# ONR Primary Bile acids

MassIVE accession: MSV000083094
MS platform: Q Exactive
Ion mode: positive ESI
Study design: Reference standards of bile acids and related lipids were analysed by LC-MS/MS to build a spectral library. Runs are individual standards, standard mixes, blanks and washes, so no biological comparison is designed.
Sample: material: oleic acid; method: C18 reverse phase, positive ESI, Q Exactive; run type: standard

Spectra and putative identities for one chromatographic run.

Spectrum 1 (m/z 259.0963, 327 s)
m/z=96.9388, I=0.01
m/z=113.8622, I=0.01
m/z=173.1314, I=0.01
m/z=213.0548, I=0.04 = C13H9O3+ (loss of C2H6O)
m/z=226.0625, I=0.01
m/z=227.0700, I=0.12 = C14H11O3+ (loss of CH4O)
m/z=229.0500, I=0.12 = C13H9O4+ (loss of C2H6)
m/z=244.0735, I=0.02 = C14H12O4+•
m/z=259.0963, I=1.00 = C15H15O4+ precursor
Best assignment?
Ion formula C15H15O4+; adduct and structure open. Likely class: Coumarins and derivatives. Confidence 1.00.

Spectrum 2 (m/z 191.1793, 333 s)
m/z=69.0701, I=0.09 = C5H9+
m/z=83.0858, I=0.20 = C6H11+
m/z=93.0698, I=0.09 = C7H9+ (loss of C7H14)
m/z=95.0855, I=0.35 = C7H11+ (loss of C7H12)
m/z=97.1011, I=0.08 = C7H13+ (loss of C7H10)
m/z=99.9750, I=0.07
m/z=102.9447, I=0.05
m/z=105.9626, I=0.22
m/z=107.0854, I=0.39 = C8H11+ (loss of C6H12)
m/z=109.1012, I=0.38 = C8H13+ (loss of C6H10)
m/z=121.1012, I=0.57 = C9H13+ (loss of C5H10)
m/z=135.1170, I=0.75 = C10H15+ (loss of C4H8)
m/z=149.1321, I=0.11 = C11H17+ (loss of C3H6)
m/z=191.1792, I=1.00 = C14H23+ precursor
Identity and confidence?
Ion formula C14H23+; adduct and structure open. Confidence 1.00.

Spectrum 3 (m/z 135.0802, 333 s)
m/z=79.0545, I=0.06 = C6H7+ (loss of C3H4O)
m/z=91.0543, I=0.12 = C7H7+ (loss of C2H4O)
m/z=105.0699, I=0.10 = C8H9+ (loss of CH2O)
m/z=107.0491, I=0.03
m/z=107.0855, I=1.00 = C8H11+ (loss of CO)
m/z=108.0889, I=0.06
m/z=109.0650, I=0.04 = C7H9O+ (loss of C2H2)
m/z=135.0805, I=0.15 = C9H11O+ precursor
Annotation?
Ion formula C9H11O+; adduct and structure open. Likely class: Benzene and substituted derivatives. Confidence 1.00.

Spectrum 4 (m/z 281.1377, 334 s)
m/z=57.0339, I=0.21 = C3H5O+
m/z=61.0288, I=0.16 = C2H5O2+
m/z=69.0338, I=0.39 = C4H5O+
m/z=81.0338, I=0.07 = C5H5O+
m/z=82.9449, I=0.08
m/z=83.0492, I=0.16 = C5H7O+
m/z=85.0286, I=0.18 = C4H5O2+
m/z=91.0389, I=0.08 = C3H7O3+
m/z=107.0855, I=0.54 = C8H11+
m/z=111.0441, I=0.10 = C6H7O2+
m/z=129.0544, I=0.07 = C6H9O3+
m/z=133.0649, I=0.65 = C9H9O+
m/z=135.0804, I=1.00 = C9H11O+
m/z=263.1068, I=0.07
Best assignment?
Ion formula C15H21O5+; adduct and structure open. Confidence 0.99.

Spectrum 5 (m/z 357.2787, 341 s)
m/z=77.0513, I=0.06
m/z=81.0701, I=0.13 = C6H9+
m/z=90.9766, I=0.09
m/z=107.0856, I=0.13 = C8H11+
m/z=133.1016, I=0.08 = C10H13+
m/z=135.1169, I=0.28 = C10H15+
m/z=147.1163, I=0.09 = C11H15+
m/z=161.1325, I=0.14 = C12H17+
m/z=175.1477, I=0.09 = C13H19+
m/z=275.2018, I=0.09
m/z=313.9228, I=0.07
m/z=357.2790, I=1.00 = C24H37O2+ precursor
Which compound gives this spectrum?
Ion formula C24H37O2+; adduct and structure open. Confidence 0.98.

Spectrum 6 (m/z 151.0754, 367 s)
m/z=53.0391, I=0.03
m/z=79.0544, I=0.05 = C6H7+ (loss of C3H4O2)
m/z=87.0041, I=0.10
m/z=88.0043, I=0.10
m/z=95.0855, I=0.08 = C7H11+ (loss of C2O2)
m/z=97.0094, I=0.05
m/z=100.0242, I=0.03
m/z=103.0541, I=0.04
m/z=105.0033, I=0.03
m/z=105.0699, I=0.94 = C8H9+ (loss of CH2O2)
m/z=123.0801, I=0.05 = C8H11O+ (loss of CO)
m/z=128.0192, I=0.11
m/z=133.0648, I=0.45 = C9H9O+ (loss of H2O)
m/z=151.0754, I=1.00 = C9H11O2+ precursor
Identity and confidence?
Ion C9H11O2+, likely [M+H]+ of C9H10O2; structure open. Confidence 0.98.
Structure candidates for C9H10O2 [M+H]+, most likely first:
30% Hydrocinnamic acid, O=C(O)CCc1ccccc1
5% CC(=O)c1cc(C)ccc1O
65% other

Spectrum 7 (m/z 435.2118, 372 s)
m/z=52.8930, I=0.03
m/z=80.9484, I=0.04
m/z=115.0755, I=0.40 = C6H11O2+
m/z=146.9820, I=0.34 = C2H5NaO4P+
m/z=157.1445, I=0.04
m/z=190.2266, I=0.04
m/z=203.0445, I=0.05 = C6H13NaO4P+
m/z=221.0550, I=0.15 = C6H15NaO5P+
m/z=321.1440, I=1.00 = C12H27NaO6P+
Annotation?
Ion C18H37NaO8P+, likely [M+Na]+ of C18H37O8P; structure open. Likely class: Organic phosphoric acids and derivatives. Confidence 0.98.
Structure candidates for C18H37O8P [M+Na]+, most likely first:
11% bis(2-butoxyethyl) 2-(4-oxobutoxy)ethyl phosphate, CCCCOCCOP(=O)(OCCOCCCC)OCCOCCCC=O
8% CCCCOCCOP(=O)(OCCOCCCC)OCCOC(=O)CCC (in silico)
3% CCCCOCCOP(=O)(OCCOCCCC)OCCOC(=O)C(C)C (in silico)
78% other

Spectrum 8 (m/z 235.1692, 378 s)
m/z=57.0703, I=0.21 = C4H9+
m/z=84.9602, I=0.03
m/z=179.1068, I=0.24 = C11H15O2+ (loss of C4H8)
m/z=181.0233, I=0.02
m/z=195.0872, I=0.05
m/z=228.2035, I=0.03
m/z=235.1692, I=1.00 = C15H23O2+ precursor
What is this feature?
Ion C15H23O2+, likely [M+H]+ of C15H22O2; structure open. Confidence 0.97.
Structure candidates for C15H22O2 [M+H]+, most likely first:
47% 3,5-Ditert-butyl-4-hydroxybenzaldehyde, CC(C)(C)c1cc(C=O)cc(C(C)(C)C)c1O
4% 3,5-Di-tert-butylsalicylaldehyde, CC(C)(C)c1cc(C=O)c(O)c(C(C)(C)C)c1
49% other

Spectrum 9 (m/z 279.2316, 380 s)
m/z=67.0546, I=0.77 = C5H7+
m/z=69.0703, I=0.10 = C5H9+
m/z=81.0701, I=1.00 = C6H9+
m/z=83.0857, I=0.07 = C6H11+
m/z=93.0699, I=0.10 = C7H9+
m/z=95.0856, I=0.93 = C7H11+
m/z=107.0855, I=0.08 = C8H11+
m/z=109.1013, I=0.34 = C8H13+
m/z=121.1012, I=0.09 = C9H13+
m/z=123.1168, I=0.23 = C9H15+
m/z=135.1167, I=0.09 = C10H15+
m/z=137.1325, I=0.15 = C10H17+
m/z=173.1325, I=0.11
m/z=279.2315, I=0.34 = C18H31O2+ precursor
What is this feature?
Ion formula C18H31O2+; adduct and structure open. Likely class: Fatty Acyls. Confidence 1.00.

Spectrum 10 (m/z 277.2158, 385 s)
m/z=57.0704, I=0.11 = C4H9+
m/z=67.0544, I=0.12 = C5H7+
m/z=79.0544, I=0.12 = C6H7+
m/z=81.0701, I=0.14 = C6H9+
m/z=93.0699, I=0.43 = C7H9+
m/z=95.0855, I=0.11 = C7H11+
m/z=107.0856, I=0.15 = C8H11+
m/z=121.1012, I=0.33 = C9H13+
m/z=135.1172, I=0.23 = C10H15+
m/z=147.1164, I=0.10 = C11H15+
m/z=149.1322, I=0.15 = C11H17+
m/z=161.1335, I=0.09 = C12H17+
m/z=230.8808, I=0.12
m/z=277.2157, I=1.00 = C18H29O2+ precursor
Which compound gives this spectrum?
Ion formula C18H29O2+; adduct and structure open. Confidence 1.00.

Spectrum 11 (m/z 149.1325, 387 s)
m/z=55.0548, I=0.02
m/z=67.0546, I=0.20 = C5H7+ (loss of C6H10)
m/z=69.0701, I=0.07 = C5H9+ (loss of C6H8)
m/z=79.0544, I=0.13 = C6H7+ (loss of C5H10)
m/z=81.0700, I=0.45 = C6H9+ (loss of C5H8)
m/z=91.0540, I=0.02 = C7H7+ (loss of C4H10)
m/z=93.0700, I=0.38 = C7H9+ (loss of C4H8)
m/z=95.0853, I=0.03 = C7H11+ (loss of C4H6)
m/z=105.9633, I=0.02
m/z=107.0856, I=0.33 = C8H11+ (loss of C3H6)
m/z=121.0282, I=0.09
m/z=121.1011, I=0.22 = C9H13+ (loss of C2H4)
m/z=126.0549, I=0.02
m/z=149.1325, I=1.00 = C11H17+ precursor
What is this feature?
Ion formula C11H17+; adduct and structure open. Confidence 1.00. Possibly an in-source product of 10.

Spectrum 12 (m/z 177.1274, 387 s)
m/z=67.0547, I=0.10 = C5H7+
m/z=81.0701, I=0.14 = C6H9+ (loss of C6H8O)
m/z=88.0216, I=0.17
m/z=91.0541, I=0.13 = C7H7+ (loss of C5H10O)
m/z=93.0698, I=0.15 = C7H9+ (loss of C5H8O)
m/z=107.0856, I=0.12 = C8H11+ (loss of C4H6O)
m/z=119.0489, I=0.20 = C8H7O+ (loss of C4H10)
m/z=121.1013, I=0.11 = C9H13+ (loss of C3H4O)
m/z=131.0858, I=0.11 = C10H11+ (loss of C2H6O)
m/z=133.1010, I=0.11 = C10H13+ (loss of C2H4O)
m/z=135.1167, I=0.06 = C10H15+ (loss of C2H2O)
m/z=149.1327, I=0.14 = C11H17+ (loss of CO)
m/z=159.1170, I=0.25 = C12H15+ (loss of H2O)
m/z=177.1273, I=1.00 = C12H17O+ precursor
Best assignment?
Ion formula C12H17O+; adduct and structure open. Confidence 1.00.

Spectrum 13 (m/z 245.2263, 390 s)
m/z=84.9598, I=0.08
m/z=93.0700, I=0.08 = C7H9+
m/z=95.0856, I=0.15 = C7H11+
m/z=105.0701, I=0.14 = C8H9+
m/z=119.0855, I=0.16 = C9H11+
m/z=121.1012, I=0.13 = C9H13+
m/z=133.1015, I=0.25 = C10H13+
m/z=147.1170, I=0.16 = C11H15+ (loss of C7H14)
m/z=149.1323, I=0.07 = C11H17+ (loss of C7H12)
m/z=161.1323, I=0.20 = C12H17+ (loss of C6H12)
m/z=175.1479, I=0.13 = C13H19+ (loss of C5H10)
m/z=189.1641, I=0.07 = C14H21+ (loss of C4H8)
m/z=240.9102, I=0.07
m/z=245.2266, I=1.00 = C18H29+ precursor
Best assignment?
Ion formula C18H29+; adduct and structure open. Confidence 1.00.

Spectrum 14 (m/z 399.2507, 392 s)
m/z=55.0547, I=0.30 = C4H7+
m/z=57.0703, I=0.83 = C4H9+ (*CCCC)
m/z=59.0496, I=0.07 = C3H7O+
m/z=83.0857, I=0.34 = C6H11+
m/z=98.9842, I=0.19 = H4O4P+
m/z=101.0961, I=0.51 = C6H13O+ (*CCOCCCC)
m/z=125.0000, I=0.08 = C2H6O4P+
m/z=143.0101, I=0.17 = C2H8O5P+
m/z=199.0730, I=1.00 = C6H16O5P+
m/z=200.0764, I=0.03
m/z=243.0979, I=0.02
m/z=299.1610, I=0.38 = C12H28O6P+ (*OP(=O)(OCCOCCCC)OCCOCCCC)
m/z=399.2526, I=0.07 = C18H40O7P+ precursor
Which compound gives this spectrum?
Tri(butoxyethyl)phosphate, CCCCOCCOP(=O)(OCCOCCCC)OCCOCCCC; C18H39O7P, [M+H]+. No standard was run. Likely class: Organic phosphoric acids and derivatives. Confidence 0.97.
Structure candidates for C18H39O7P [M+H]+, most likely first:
97% Tri(butoxyethyl)phosphate, CCCCOCCOP(=O)(OCCOCCCC)OCCOCCCC
3% other

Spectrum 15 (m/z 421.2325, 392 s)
m/z=141.0884, I=0.02 = C6H14NaO2+
m/z=146.9818, I=0.43 = C2H5NaO4P+
m/z=203.0437, I=0.08 = C6H13NaO4P+
m/z=221.0550, I=0.18 = C6H15NaO5P+
m/z=321.1434, I=0.34 = C12H27NaO6P+
m/z=322.1468, I=0.02
m/z=421.2327, I=1.00 = C18H39NaO7P+ precursor
What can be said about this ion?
Ion C18H39NaO7P+, likely [M+Na]+ of C18H39O7P; structure open. Likely class: Organic phosphoric acids and derivatives. Confidence 1.00.
Structure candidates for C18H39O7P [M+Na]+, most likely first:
17% Tri(butoxyethyl)phosphate, CCCCOCCOP(=O)(OCCOCCCC)OCCOCCCC
83% other

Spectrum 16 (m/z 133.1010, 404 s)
m/z=67.0546, I=0.09 = C5H7+ (loss of C5H6)
m/z=74.9311, I=0.04
m/z=79.0544, I=0.08 = C6H7+ (loss of C4H6)
m/z=89.0020, I=0.34
m/z=91.0542, I=0.72 = C7H7+ (loss of C3H6)
m/z=91.9038, I=0.03
m/z=92.0575, I=0.03
m/z=92.9004, I=0.11
m/z=98.0073, I=0.31
m/z=105.0699, I=0.93 = C8H9+ (loss of C2H4)
m/z=106.0732, I=0.03
m/z=117.9594, I=0.11
m/z=131.0861, I=0.03
m/z=133.1011, I=1.00 = C10H13+ precursor
Identity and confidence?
Ion formula C10H13+; adduct and structure open. Confidence 1.00.

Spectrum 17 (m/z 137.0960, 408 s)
m/z=67.0546, I=0.22 = C5H7+ (loss of C4H6O)
m/z=69.0338, I=0.03 = C4H5O+ (loss of C5H8)
m/z=69.0701, I=0.08 = C5H9+ (loss of C4H4O)
m/z=79.0544, I=0.04 = C6H7+ (loss of C3H6O)
m/z=81.0701, I=0.17 = C6H9+ (loss of C3H4O)
m/z=91.0543, I=0.16 = C7H7+ (loss of C2H6O)
m/z=93.0700, I=0.11 = C7H9+ (loss of C2H4O)
m/z=95.0491, I=0.05 = C6H7O+ (loss of C3H6)
m/z=95.0855, I=0.23 = C7H11+ (loss of C2H2O)
m/z=109.0648, I=0.04 = C7H9O+ (loss of C2H4)
m/z=109.0764, I=0.02
m/z=109.1011, I=0.13 = C8H13+ (loss of CO)
m/z=119.0855, I=0.19 = C9H11+ (loss of H2O)
m/z=137.0962, I=1.00 = C9H13O+ precursor
Identity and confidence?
Ion formula C9H13O+; adduct and structure open. Confidence 1.00.
Structure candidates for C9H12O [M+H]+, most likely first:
5% 4-Ethyl-2-methylphenol, CCc1ccc(O)c(C)c1
4% 2-Ethyl-6-methylphenol, CCc1cccc(C)c1O
4% Cc1ccc(C(C)O)cc1
3% 2-Ethyl-4-methylphenol, CCc1cc(C)ccc1O
84% other

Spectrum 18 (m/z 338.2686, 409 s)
m/z=67.0546, I=0.13 = C5H7+
m/z=69.0701, I=0.08 = C5H9+
m/z=81.0701, I=0.17 = C6H9+
m/z=95.0854, I=0.15 = C7H11+
m/z=140.1067, I=0.19 = C8H14NO+
m/z=142.1591, I=0.08 = C9H20N+
m/z=207.0994, I=0.30
m/z=208.1026, I=0.10
m/z=261.2206, I=0.24 = C18H29O+ (loss of C2H7NO2)
m/z=278.2478, I=0.32 = C18H32NO+ (loss of C2H4O2)
m/z=296.2578, I=1.00 = C18H34NO2+ (loss of C2H2O)
m/z=297.2607, I=0.12
m/z=320.2588, I=0.12 = C20H34NO2+ (loss of H2O)
m/z=338.2689, I=0.91 = C20H36NO3+ precursor
What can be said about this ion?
Ion formula C20H36NO3+; adduct and structure open. Confidence 0.99.
Structure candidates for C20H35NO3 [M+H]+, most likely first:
25% 2-acetamidooctadeca-9,12-dienoic acid, CCCCCC=CCC=CCCCCCCC(NC(C)=O)C(=O)O
12% [(2S,3R,11E)-2-acetamidohexadeca-11,15-dien-3-yl] acetate, C=CCCC=CCCCCCCCC(OC(C)=O)C(C)NC(C)=O
3% CC(=O)NCCCCCC=CCC=CCCCCCCCC(=O)O (in silico)
60% other

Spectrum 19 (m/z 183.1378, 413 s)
m/z=55.0547, I=0.11 = C4H7+
m/z=57.0703, I=0.16 = C4H9+
m/z=67.0546, I=0.08 = C5H7+
m/z=68.9974, I=0.10 = C3HO2+
m/z=69.0702, I=0.09 = C5H9+
m/z=71.0130, I=0.58 = C3H3O2+
m/z=81.0700, I=0.13 = C6H9+
m/z=95.0856, I=0.11 = C7H11+ (loss of C4H8O2)
m/z=99.0441, I=0.12 = C5H7O2+ (loss of C6H12)
m/z=113.0596, I=0.19 = C6H9O2+ (loss of C5H10)
m/z=113.9637, I=0.11
m/z=118.9674, I=0.11
m/z=127.0753, I=0.10 = C7H11O2+ (loss of C4H8)
m/z=183.1380, I=1.00 = C11H19O2+ precursor
Identity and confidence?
Ion C11H19O2+, likely [M+H]+ of C11H18O2; structure open. Confidence 0.93.
Structure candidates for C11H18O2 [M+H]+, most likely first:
18% 2-hexyl-2,3-dihydropyran-4-one, CCCCCCC1CC(=O)C=CO1
4% 4-hexyl-3-hydroxycyclopent-2-en-1-one, CCCCCCC1CC(=O)C=C1O
4% 3-methyl-2-pentyl-2,3-dihydropyran-4-one, CCCCCC1OC=CC(=O)C1C
4% 2-methyl-2-pentyl-3H-pyran-4-one, CCCCCC1(C)CC(=O)C=CO1
70% other

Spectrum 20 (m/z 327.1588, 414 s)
m/z=69.0700, I=0.09 = C5H9+
m/z=95.0155, I=0.06
m/z=203.0338, I=0.04 = C11H7O4+
m/z=239.0699, I=0.39 = C15H11O3+ (loss of C5H12O)
m/z=241.0842, I=0.03
m/z=253.0863, I=0.12 = C16H13O3+ (loss of C4H10O)
m/z=259.0963, I=0.13 = C15H15O4+ (loss of C5H8)
m/z=271.0962, I=0.41 = C16H15O4+ (loss of C4H8)
m/z=272.0989, I=0.04
m/z=285.1116, I=0.29 = C17H17O4+ (loss of C3H6)
m/z=286.1134, I=0.03
m/z=297.1112, I=0.14
m/z=298.1169, I=0.02
m/z=327.1585, I=1.00 = C20H23O4+ precursor
Best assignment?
Ion formula C20H23O4+; adduct and structure open. Likely class: Coumarins and derivatives. Confidence 1.00.

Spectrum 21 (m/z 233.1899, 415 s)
m/z=57.0704, I=0.08 = C4H9+
m/z=67.0546, I=0.06 = C5H7+
m/z=79.0542, I=0.02 = C6H7+
m/z=81.0701, I=0.10 = C6H9+
m/z=93.0697, I=0.06 = C7H9+
m/z=95.0856, I=0.09 = C7H11+
m/z=107.0856, I=0.02 = C8H11+
m/z=121.1012, I=0.19 = C9H13+
m/z=135.1170, I=0.12 = C10H15+ (loss of C6H10O)
m/z=137.1325, I=0.02 = C10H17+ (loss of C6H8O)
m/z=149.1326, I=0.03 = C11H17+ (loss of C5H8O)
m/z=160.0717, I=0.02
m/z=217.1592, I=0.10 = C15H21O+ (loss of CH4)
m/z=233.1901, I=1.00 = C16H25O+ precursor
Identity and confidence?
Ion formula C16H25O+; adduct and structure open. Confidence 1.00.

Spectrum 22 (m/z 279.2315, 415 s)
m/z=67.0546, I=0.70 = C5H7+
m/z=69.0701, I=0.62 = C5H9+
m/z=80.9481, I=0.32
m/z=81.0700, I=0.92 = C6H9+
m/z=83.0856, I=0.32 = C6H11+
m/z=93.0699, I=0.48 = C7H9+
m/z=95.0855, I=1.00 = C7H11+
m/z=107.0855, I=0.37 = C8H11+
m/z=109.1012, I=0.47 = C8H13+
m/z=121.1013, I=0.39 = C9H13+
m/z=135.1167, I=0.44 = C10H15+
m/z=153.1274, I=0.63 = C10H17O+
m/z=261.2213, I=0.27 = C18H29O+ (loss of H2O)
m/z=279.2314, I=0.90 = C18H31O2+ precursor
Identity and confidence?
Ion formula C18H31O2+; adduct and structure open. Confidence 1.00.

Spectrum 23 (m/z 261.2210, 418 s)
m/z=67.0546, I=0.15 = C5H7+
m/z=81.0700, I=0.16 = C6H9+
m/z=84.9598, I=0.09
m/z=93.0699, I=0.15 = C7H9+
m/z=95.0856, I=0.18 = C7H11+
m/z=107.0855, I=0.11 = C8H11+
m/z=109.1011, I=0.17 = C8H13+
m/z=121.1010, I=0.17 = C9H13+
m/z=135.1166, I=0.16 = C10H15+
m/z=149.1323, I=0.08 = C11H17+
m/z=161.1324, I=0.09 = C12H17+
m/z=173.1325, I=0.08 = C13H17+ (loss of C5H12O)
m/z=243.2108, I=0.39 = C18H27+ (loss of H2O)
m/z=261.2210, I=1.00 = C18H29O+ precursor
Best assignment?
Ion formula C18H29O+; adduct and structure open. Likely class: Fatty Acyls. Confidence 1.00. Co-elutes with 22, which gives this ion as a fragment: possibly formed in the source.

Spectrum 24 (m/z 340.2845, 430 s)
m/z=60.0449, I=0.26 = C2H6NO+
m/z=69.0701, I=0.18 = C5H9+
m/z=83.0856, I=0.08 = C6H11+
m/z=86.0601, I=0.05 = C4H8NO+
m/z=95.0854, I=0.04 = C7H11+
m/z=97.1013, I=0.08 = C7H13+
m/z=109.1019, I=0.05 = C8H13+
m/z=142.1585, I=0.06 = C9H20N+
m/z=154.1223, I=0.04 = C9H16NO+
m/z=172.1330, I=0.05 = C9H18NO2+
m/z=263.2358, I=0.06
m/z=280.2627, I=0.07 = C18H34NO+ (loss of C2H4O2)
m/z=298.2733, I=0.25 = C18H36NO2+ (loss of C2H2O)
m/z=340.2848, I=1.00 = C20H38NO3+ precursor
Best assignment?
Ion formula C20H38NO3+; adduct and structure open. Confidence 1.00.

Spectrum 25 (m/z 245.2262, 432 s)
m/z=81.0701, I=0.16 = C6H9+
m/z=93.0699, I=0.13 = C7H9+
m/z=95.0854, I=0.18 = C7H11+
m/z=105.0702, I=0.14 = C8H9+
m/z=107.0853, I=0.13 = C8H11+
m/z=109.1012, I=0.13 = C8H13+
m/z=119.0855, I=0.25 = C9H11+
m/z=121.1013, I=0.14 = C9H13+
m/z=133.1011, I=0.34 = C10H13+
m/z=147.1167, I=0.24 = C11H15+ (loss of C7H14)
m/z=161.1328, I=0.26 = C12H17+ (loss of C6H12)
m/z=163.1480, I=0.15 = C12H19+ (loss of C6H10)
m/z=175.1483, I=0.18 = C13H19+ (loss of C5H10)
m/z=245.2262, I=1.00 = C18H29+ precursor
Best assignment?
Ion formula C18H29+; adduct and structure open. Confidence 1.00.

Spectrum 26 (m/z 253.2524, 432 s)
m/z=57.0704, I=0.64 = C4H9+
m/z=67.0548, I=0.21 = C5H7+
m/z=69.0705, I=0.23 = C5H9+
m/z=71.0858, I=1.00 = C5H11+
m/z=81.0699, I=0.62 = C6H9+
m/z=83.0858, I=0.15 = C6H11+
m/z=85.1015, I=0.35 = C6H13+
m/z=95.0855, I=0.67 = C7H11+
m/z=97.1015, I=0.20 = C7H13+
m/z=109.1014, I=0.26 = C8H13+
m/z=123.1165, I=0.31 = C9H15+
m/z=141.1280, I=0.25 = C9H17O+
m/z=155.1430, I=0.39 = C10H19O+ (loss of C7H14)
m/z=253.2522, I=0.33 = C17H33O+ precursor
Identity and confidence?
Ion formula C17H33O+; adduct and structure open. Likely class: Fatty Acyls. Confidence 1.00.

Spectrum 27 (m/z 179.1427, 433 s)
m/z=56.9653, I=0.53
m/z=67.0546, I=0.28 = C5H7+
m/z=72.9373, I=0.20
m/z=81.0700, I=0.71 = C6H9+ (loss of C6H10O)
m/z=95.0855, I=0.59 = C7H11+ (loss of C5H8O)
m/z=97.9914, I=0.17
m/z=109.1010, I=0.22 = C8H13+ (loss of C4H6O)
m/z=113.9638, I=0.17
m/z=116.0015, I=0.24
m/z=135.1167, I=0.23 = C10H15+ (loss of C2H4O)
m/z=155.9748, I=0.33
m/z=156.9694, I=0.54
m/z=161.1325, I=0.64 = C12H17+ (loss of H2O)
m/z=179.1429, I=1.00 = C12H19O+ precursor
What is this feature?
Ion formula C12H19O+; adduct and structure open. Confidence 1.00.

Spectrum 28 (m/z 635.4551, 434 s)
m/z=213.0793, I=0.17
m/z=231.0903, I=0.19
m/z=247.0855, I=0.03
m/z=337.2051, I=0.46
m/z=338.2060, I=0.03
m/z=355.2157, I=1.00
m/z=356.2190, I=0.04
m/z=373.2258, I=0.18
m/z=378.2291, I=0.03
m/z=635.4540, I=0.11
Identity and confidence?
No confident match or formula.

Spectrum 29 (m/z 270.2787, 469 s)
m/z=57.0703, I=0.12 = C4H9+
m/z=60.0758, I=0.05
m/z=71.0860, I=0.23 = C5H11+
m/z=75.8809, I=0.06
m/z=94.9991, I=0.05
m/z=95.9414, I=0.06
m/z=158.1546, I=0.41 = C9H20NO+
m/z=212.8630, I=0.06
m/z=270.2792, I=1.00 = C17H36NO+ precursor
What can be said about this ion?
Ion C17H36NO+, likely [M+H]+ of C17H35NO; structure open. Confidence 0.94.
Structure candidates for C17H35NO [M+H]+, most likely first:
28% N,N-bis(2-ethylhexyl)formamide, CCCCC(CC)CN(C=O)CC(CC)CCCC
6% N,N-dioctylformamide, CCCCCCCCN(C=O)CCCCCCCC
4% N-octylnonanamide, CCCCCCCCNC(=O)CCCCCCCC
62% other

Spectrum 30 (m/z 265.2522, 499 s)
m/z=55.0547, I=0.15 = C4H7+
m/z=57.0703, I=0.15 = C4H9+
m/z=67.0546, I=0.19 = C5H7+
m/z=69.0702, I=0.47 = C5H9+
m/z=81.0700, I=0.36 = C6H9+
m/z=83.0857, I=0.39 = C6H11+
m/z=95.0855, I=0.40 = C7H11+
m/z=97.1012, I=0.34 = C7H13+
m/z=109.1012, I=0.27 = C8H13+
m/z=121.1012, I=0.23 = C9H13+
m/z=135.1168, I=0.26 = C10H15+
m/z=149.1327, I=0.18 = C11H17+
m/z=247.2421, I=0.34 = C18H31+ (loss of H2O)
m/z=265.2524, I=1.00 = C18H33O+ precursor
Best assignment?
Lipid FA 18:1 (C18H34O2, [M+H-H2O]+), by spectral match. The chain is known only by its carbons and double bonds. (fatty acid)

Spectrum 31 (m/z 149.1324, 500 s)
m/z=67.0546, I=0.05 = C5H7+ (loss of C6H10)
m/z=69.0702, I=0.04 = C5H9+ (loss of C6H8)
m/z=79.0544, I=0.13 = C6H7+ (loss of C5H10)
m/z=81.0701, I=0.25 = C6H9+ (loss of C5H8)
m/z=91.0542, I=0.04 = C7H7+ (loss of C4H10)
m/z=93.0699, I=0.46 = C7H9+ (loss of C4H8)
m/z=95.0854, I=0.03 = C7H11+ (loss of C4H6)
m/z=105.0333, I=0.03
m/z=107.0856, I=0.43 = C8H11+ (loss of C3H6)
m/z=110.0839, I=0.03
m/z=121.0286, I=0.21
m/z=121.1010, I=0.24 = C9H13+ (loss of C2H4)
m/z=132.1011, I=0.03
m/z=149.1326, I=1.00 = C11H17+ precursor
What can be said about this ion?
Ion formula C11H17+; adduct and structure open. Confidence 1.00. May be an in-source fragment of 30.

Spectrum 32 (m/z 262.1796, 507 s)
m/z=57.0705, I=0.03 = C4H9+
m/z=58.0656, I=0.22 = C3H8N+
m/z=117.1367, I=0.03
m/z=134.0457, I=0.03
m/z=136.8668, I=0.02
m/z=152.9265, I=0.03
m/z=189.0906, I=0.05 = C12H13O2+ (loss of C4H11N)
m/z=206.1199, I=0.03
m/z=262.1799, I=1.00 = C16H24NO2+ precursor
Best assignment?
Ion formula C16H24NO2+; adduct and structure open. Confidence 1.00.

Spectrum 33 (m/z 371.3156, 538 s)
m/z=57.0704, I=0.26 = C4H9+ (*CCCC)
m/z=63.9426, I=0.05
m/z=70.9446, I=0.05
m/z=71.0860, I=0.14 = C5H11+
m/z=83.0499, I=0.06
m/z=90.9763, I=0.06
m/z=91.0573, I=0.10
m/z=101.0601, I=0.46 = C5H9O2+
m/z=111.0442, I=0.47 = C6H7O2+
m/z=129.0547, I=0.87 = C6H9O3+
m/z=147.0654, I=1.00 = C6H11O4+
m/z=216.9468, I=0.07
Best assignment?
[M+H]+, C22H42O4, CCCCC(CC)COC(=O)CCCCC(=O)OCC(CC)CCCC, Di(2-ethylhexyl) adipate [level 2]. Class: Lipids and lipid-like molecules / Fatty Acyls.
